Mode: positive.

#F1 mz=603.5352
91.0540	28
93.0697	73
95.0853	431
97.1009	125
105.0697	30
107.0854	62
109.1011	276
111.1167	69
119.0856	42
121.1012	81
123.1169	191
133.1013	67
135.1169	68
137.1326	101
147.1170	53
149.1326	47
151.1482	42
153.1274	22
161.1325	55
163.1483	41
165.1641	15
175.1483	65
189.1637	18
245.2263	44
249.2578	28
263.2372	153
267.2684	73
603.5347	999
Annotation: Likely formula C39H72O5 ([M+H-H2O]+, ion C39H71O4+). Likely class: Glycerolipids. Confidence 0.92. Retention time: 21.3 min.
Peak assignments: m/z 603.5347 precursor; m/z 267.2684 C18H35O+; m/z 263.2372 C18H31O+; m/z 249.2578 C18H33+; m/z 245.2263 C18H29+; m/z 189.1637 C14H21+; m/z 175.1483 C13H19+; m/z 163.1483 C12H19+; m/z 161.1325 C12H17+; m/z 153.1274 C10H17O+; m/z 151.1482 C11H19+; m/z 149.1326 C11H17+; m/z 147.1170 C11H15+; m/z 137.1326 C10H17+; m/z 135.1169 C10H15+; m/z 133.1013 C10H13+; m/z 123.1169 C9H15+; m/z 121.1012 C9H13+; m/z 119.0856 C9H11+; m/z 111.1167 C8H15+; m/z 109.1011 C8H13+; m/z 107.0854 C8H11+; m/z 105.0697 C8H9+; m/z 97.1009 C7H13+; m/z 95.0853 C7H11+; m/z 93.0697 C7H9+; m/z 91.0540 C7H7+

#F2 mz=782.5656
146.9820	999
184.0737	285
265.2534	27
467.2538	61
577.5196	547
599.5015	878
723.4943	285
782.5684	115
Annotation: [M+Na]+ of PC 34:1, C42H82NO8P. Confidence 0.97. Retention time: 20.6 min.
Peak assignments: m/z 782.5684 precursor; m/z 723.4943 C39H73NaO8P+ loss of C3H9N; m/z 467.2538 C23H41NaO6P+; m/z 146.9820 C2H5NaO4P+

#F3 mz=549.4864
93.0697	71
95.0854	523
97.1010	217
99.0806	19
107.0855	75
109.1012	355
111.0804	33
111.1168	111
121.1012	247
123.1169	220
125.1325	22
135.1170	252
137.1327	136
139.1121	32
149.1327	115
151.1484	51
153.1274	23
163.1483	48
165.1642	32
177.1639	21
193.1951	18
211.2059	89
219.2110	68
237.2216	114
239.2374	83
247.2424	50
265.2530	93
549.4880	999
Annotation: Likely formula C35H66O5 ([M+H-H2O]+, ion C35H65O4+). Likely class: Glycerolipids. Confidence 0.92. Retention time: 22.2 min.
Peak assignments: m/z 549.4880 precursor; m/z 265.2530 C18H33O+; m/z 247.2424 C18H31+; m/z 239.2374 C16H31O+; m/z 237.2216 C16H29O+; m/z 219.2110 C16H27+; m/z 211.2059 C14H27O+; m/z 177.1639 C13H21+; m/z 165.1642 C12H21+; m/z 163.1483 C12H19+; m/z 153.1274 C10H17O+; m/z 151.1484 C11H19+; m/z 149.1327 C11H17+; m/z 139.1121 C9H15O+; m/z 137.1327 C10H17+; m/z 135.1170 C10H15+; m/z 125.1325 C9H17+; m/z 123.1169 C9H15+; m/z 121.1012 C9H13+; m/z 111.1168 C8H15+; m/z 111.0804 C7H11O+; m/z 109.1012 C8H13+; m/z 107.0855 C8H11+; m/z 97.1010 C7H13+; m/z 95.0854 C7H11+; m/z 93.0697 C7H9+

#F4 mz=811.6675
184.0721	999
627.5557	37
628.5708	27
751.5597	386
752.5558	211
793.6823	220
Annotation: Lipid: SM 42:3;O2 (C47H91N2O6P, [M+H]+). Retention time: 22.2 min.

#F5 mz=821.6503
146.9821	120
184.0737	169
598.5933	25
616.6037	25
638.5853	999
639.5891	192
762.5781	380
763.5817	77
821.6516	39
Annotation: Likely formula C46H91N2O6P ([M+Na]+, ion C46H91N2NaO6P+). Likely class: Sphingolipids. Confidence 0.99. Retention time: 22.9 min.
Peak assignments: m/z 821.6516 precursor; m/z 762.5781 C43H82NNaO6P+ loss of C3H9N; m/z 146.9821 C2H5NaO4P+

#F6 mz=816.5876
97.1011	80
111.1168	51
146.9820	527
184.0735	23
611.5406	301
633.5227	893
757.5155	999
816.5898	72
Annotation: Likely formula C46H84NO7P ([M+Na]+, ion C46H84NNaO7P+). Likely class: Glycerophospholipids. Confidence 0.95. Retention time: 20.2 min.
Peak assignments: m/z 816.5898 precursor; m/z 757.5155 C43H75NaO7P+ loss of C3H9N; m/z 611.5406 C41H71O3+; m/z 146.9820 C2H5NaO4P+; m/z 111.1168 C8H15+; m/z 97.1011 C7H13+

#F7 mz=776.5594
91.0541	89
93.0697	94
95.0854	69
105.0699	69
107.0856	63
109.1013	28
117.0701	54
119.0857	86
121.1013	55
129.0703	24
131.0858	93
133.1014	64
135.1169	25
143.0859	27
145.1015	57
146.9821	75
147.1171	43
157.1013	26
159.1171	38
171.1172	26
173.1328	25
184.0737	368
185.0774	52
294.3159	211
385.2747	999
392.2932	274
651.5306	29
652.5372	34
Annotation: Ion formula C45H79NO7P+; adduct and structure open. Confidence 1.00. Retention time: 21.6 min.
Peak assignments: m/z 392.2932 C20H43NO4P+; m/z 385.2747 C25H37O3+; m/z 294.3159 C20H40N+; m/z 184.0737 C5H15NO4P+; m/z 147.1171 C11H15+; m/z 145.1015 C11H13+; m/z 133.1014 C10H13+; m/z 131.0858 C10H11+; m/z 121.1013 C9H13+; m/z 119.0857 C9H11+; m/z 117.0701 C9H9+; m/z 107.0856 C8H11+; m/z 105.0699 C8H9+; m/z 95.0854 C7H11+; m/z 93.0697 C7H9+; m/z 91.0541 C7H7+

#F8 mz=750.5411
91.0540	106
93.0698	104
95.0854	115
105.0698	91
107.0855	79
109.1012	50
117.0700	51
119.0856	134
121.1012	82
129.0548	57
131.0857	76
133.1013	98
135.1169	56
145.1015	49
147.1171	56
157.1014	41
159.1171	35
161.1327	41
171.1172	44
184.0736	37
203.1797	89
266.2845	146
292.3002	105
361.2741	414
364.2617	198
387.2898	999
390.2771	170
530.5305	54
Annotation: Ion formula C43H77NO7P+; adduct and structure open. Confidence 1.00. Retention time: 20.4 min.
Peak assignments: m/z 530.5305 C36H68NO+; m/z 390.2771 C20H41NO4P+; m/z 387.2898 C25H39O3+; m/z 364.2617 C18H39NO4P+; m/z 361.2741 C23H37O3+; m/z 292.3002 C20H38N+; m/z 266.2845 C18H36N+; m/z 203.1797 C15H23+; m/z 171.1172 C13H15+; m/z 161.1327 C12H17+; m/z 157.1014 C12H13+; m/z 147.1171 C11H15+; m/z 145.1015 C11H13+; m/z 135.1169 C10H15+; m/z 133.1013 C10H13+; m/z 131.0857 C10H11+; m/z 129.0548 C6H9O3+; m/z 121.1012 C9H13+; m/z 119.0856 C9H11+; m/z 117.0700 C9H9+; m/z 109.1012 C8H13+; m/z 107.0855 C8H11+; m/z 105.0698 C8H9+; m/z 95.0854 C7H11+; m/z 93.0698 C7H9+; m/z 91.0540 C7H7+

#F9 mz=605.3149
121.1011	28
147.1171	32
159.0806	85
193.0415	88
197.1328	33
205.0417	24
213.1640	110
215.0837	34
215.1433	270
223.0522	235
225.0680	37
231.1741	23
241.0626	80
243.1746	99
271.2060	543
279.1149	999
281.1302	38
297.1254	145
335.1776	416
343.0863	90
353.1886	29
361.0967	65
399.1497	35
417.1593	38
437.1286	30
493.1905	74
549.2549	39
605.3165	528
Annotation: [M+H]+ of Bis (2,4-di-tert-butylphenyl) pentaerythritol diphosphite (C33H50O6P2); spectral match. CC(C)(C)c1ccc(OP2OCC3(COP(Oc4ccc(C(C)(C)C)cc4C(C)(C)C)OC3)CO2)c(C(C)(C)C)c1. Retention time: 20.4 min.
Peak assignments: m/z 605.3165 precursor; m/z 335.1776 C19H28O3P+; m/z 279.1149 C15H20O3P+; m/z 271.2060 C19H27O+; m/z 243.1746 C17H23O+; m/z 223.0522 C11H12O3P+; m/z 215.1433 C15H19O+; m/z 213.1640 C16H21+; m/z 159.0806 C11H11O+

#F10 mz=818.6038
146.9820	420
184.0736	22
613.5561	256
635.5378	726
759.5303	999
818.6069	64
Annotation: Likely formula C46H86NO7P ([M+Na]+, ion C46H86NNaO7P+). Confidence 0.99. Retention time: 21.8 min.
Peak assignments: m/z 818.6069 precursor; m/z 759.5303 C43H77NaO7P+ loss of C3H9N; m/z 146.9820 C2H5NaO4P+

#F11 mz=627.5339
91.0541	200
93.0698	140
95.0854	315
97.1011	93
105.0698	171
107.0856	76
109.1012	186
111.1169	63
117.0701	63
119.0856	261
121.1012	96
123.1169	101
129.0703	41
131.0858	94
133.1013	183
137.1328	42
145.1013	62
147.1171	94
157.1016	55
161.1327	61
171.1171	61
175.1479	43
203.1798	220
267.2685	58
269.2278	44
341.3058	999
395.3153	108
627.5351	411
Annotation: Likely formula C41H72O5 ([M+H-H2O]+, ion C41H71O4+). Likely class: Glycerolipids. Confidence 0.95. Retention time: 21.1 min.
Peak assignments: m/z 627.5351 precursor; m/z 395.3153 C24H43O4+; m/z 341.3058 C21H41O3+; m/z 267.2685 C18H35O+; m/z 203.1798 C15H23+; m/z 175.1479 C13H19+; m/z 171.1171 C13H15+; m/z 161.1327 C12H17+; m/z 157.1016 C12H13+; m/z 147.1171 C11H15+; m/z 145.1013 C11H13+; m/z 137.1328 C10H17+; m/z 133.1013 C10H13+; m/z 131.0858 C10H11+; m/z 129.0703 C10H9+; m/z 123.1169 C9H15+; m/z 121.1012 C9H13+; m/z 119.0856 C9H11+; m/z 117.0701 C9H9+; m/z 111.1169 C8H15+; m/z 109.1012 C8H13+; m/z 107.0856 C8H11+; m/z 105.0698 C8H9+; m/z 97.1011 C7H13+; m/z 95.0854 C7H11+; m/z 93.0698 C7H9+; m/z 91.0541 C7H7+

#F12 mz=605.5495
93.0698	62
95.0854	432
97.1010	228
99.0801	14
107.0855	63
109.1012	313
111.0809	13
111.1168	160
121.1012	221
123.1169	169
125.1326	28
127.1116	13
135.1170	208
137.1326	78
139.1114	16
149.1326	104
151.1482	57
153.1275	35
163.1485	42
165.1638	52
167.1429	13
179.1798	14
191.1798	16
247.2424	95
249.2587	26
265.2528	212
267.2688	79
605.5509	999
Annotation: Likely formula C39H74O5 ([M+H-H2O]+, ion C39H73O4+). Likely class: Glycerolipids. Confidence 0.95. Retention time: 22.4 min.
Peak assignments: m/z 605.5509 precursor; m/z 267.2688 C18H35O+; m/z 265.2528 C18H33O+; m/z 249.2587 C18H33+; m/z 247.2424 C18H31+; m/z 165.1638 C12H21+; m/z 163.1485 C12H19+; m/z 153.1275 C10H17O+; m/z 151.1482 C11H19+; m/z 149.1326 C11H17+; m/z 137.1326 C10H17+; m/z 135.1170 C10H15+; m/z 125.1326 C9H17+; m/z 123.1169 C9H15+; m/z 121.1012 C9H13+; m/z 111.1168 C8H15+; m/z 109.1012 C8H13+; m/z 107.0855 C8H11+; m/z 97.1010 C7H13+; m/z 95.0854 C7H11+; m/z 93.0698 C7H9+

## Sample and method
Source: Homo sapiens
Instrument: LTQ Velos ETD
Study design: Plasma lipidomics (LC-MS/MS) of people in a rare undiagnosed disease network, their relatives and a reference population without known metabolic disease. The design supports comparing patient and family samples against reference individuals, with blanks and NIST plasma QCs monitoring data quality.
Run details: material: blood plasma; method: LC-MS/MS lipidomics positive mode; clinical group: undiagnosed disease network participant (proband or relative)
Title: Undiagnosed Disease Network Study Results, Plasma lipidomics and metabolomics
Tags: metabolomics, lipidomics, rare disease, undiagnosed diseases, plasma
